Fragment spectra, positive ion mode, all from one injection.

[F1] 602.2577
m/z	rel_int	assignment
179.935	0.04
217.825	0.04
312.085	0.11	C15H15NNaO5+
337.242	0.08	C23H31NO+•
337.279	0.07
443.365	0.04
474.136	0.34	C21H25NNaO10+ (loss of C8H16O)
602.256	1.00	C29H41NNaO11+ (precursor)
Which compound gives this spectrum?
Ion formula C29H41NNaO11+; adduct and structure open. Another ion of the same compound would help confirm this. (p = 0.91). RT 370 s.

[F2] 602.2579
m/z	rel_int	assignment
63.885	0.06
82.929	0.05
312.083	0.10
313.161	0.08	C23H21O+
337.238	0.14	C20H33O4+
337.275	0.10	C21H37O3+
427.803	0.07
474.136	0.43	C21H25NNaO10+ (loss of C8H16O)
602.256	1.00	C29H41NNaO11+ (precursor)
Which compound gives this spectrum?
Ion formula C29H41NNaO11+; adduct and structure open. Another ion of the same compound would help confirm this. (p = 0.90). RT 372 s.

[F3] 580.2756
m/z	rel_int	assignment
89.875	0.03
141.134	0.03
163.075	0.07	C10H11O2+
189.054	0.04
215.070	0.14	C13H11O3+
243.065	0.29	C14H11O4+
261.075	0.51	C14H13O5+
283.095	0.14	C17H15O4+
301.107	0.34	C17H17O5+
319.117	0.77	C17H19O6+
329.653	0.03
337.128	0.30	C17H21O7+
365.174	0.08
383.185	1.00	C23H27O5+ (loss of C6H15NO6)
566.123	0.03
Best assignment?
Likely formula C29H38O11 ([M+NH4]+, ion C29H42NO11+). (p = 0.91). RT 392 s.

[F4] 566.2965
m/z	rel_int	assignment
50.898	0.03
229.086	0.89	C14H13O3+
243.140	0.05
247.096	0.09	C14H15O4+
269.117	0.18	C17H17O3+
287.127	0.55	C17H19O4+
305.103	0.05	C16H17O6+
305.138	1.00	C17H21O5+
305.166	0.04
337.256	0.07
337.290	0.06	C25H37+
351.195	0.64
369.207	0.25	C23H29O4+ (loss of C6H15NO6)
What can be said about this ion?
Likely formula C29H40O10 ([M+NH4]+, ion C29H44NO10+). (p = 0.92). RT 392 s.

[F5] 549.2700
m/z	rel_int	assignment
80.014	0.03
82.870	0.03
103.859	0.03
229.086	1.00	C14H13O3+
247.096	0.09	C14H15O4+
287.129	0.06	C17H19O4+
337.247	0.04
337.289	0.09	C25H37+
351.194	0.21	C23H27O3+ (loss of C6H14O7)
369.206	0.15	C23H29O4+ (loss of C6H12O6)
What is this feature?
Ion formula C29H41O10+; adduct and structure open. (p = 0.94). RT 392 s.

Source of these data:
Organism: Peperomia obtusifolia
MS platform: Orbitrap Fusion
Material: stem
Setting: botanical garden, adult live plants
Study: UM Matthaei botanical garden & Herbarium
